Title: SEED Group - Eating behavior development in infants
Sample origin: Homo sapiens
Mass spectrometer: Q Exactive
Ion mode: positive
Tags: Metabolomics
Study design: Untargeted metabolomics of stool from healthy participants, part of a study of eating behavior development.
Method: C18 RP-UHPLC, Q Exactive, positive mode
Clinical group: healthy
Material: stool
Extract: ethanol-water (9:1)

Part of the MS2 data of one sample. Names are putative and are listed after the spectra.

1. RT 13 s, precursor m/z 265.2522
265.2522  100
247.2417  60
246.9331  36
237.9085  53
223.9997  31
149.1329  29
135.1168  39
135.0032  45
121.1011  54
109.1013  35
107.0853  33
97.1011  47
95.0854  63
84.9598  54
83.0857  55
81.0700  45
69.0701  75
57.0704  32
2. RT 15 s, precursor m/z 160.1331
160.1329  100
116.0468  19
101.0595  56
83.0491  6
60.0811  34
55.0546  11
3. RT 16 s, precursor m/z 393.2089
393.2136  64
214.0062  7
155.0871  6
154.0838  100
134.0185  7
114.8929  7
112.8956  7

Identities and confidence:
1 (265.2522): Peaks explained: 247.2417 C18H31+, 95.0854 C7H11+, 69.0701 C5H9+. The ion is C18H33O+.
2 (160.1331): The ion is C8H18NO2+.
3 (393.2089): No annotation.
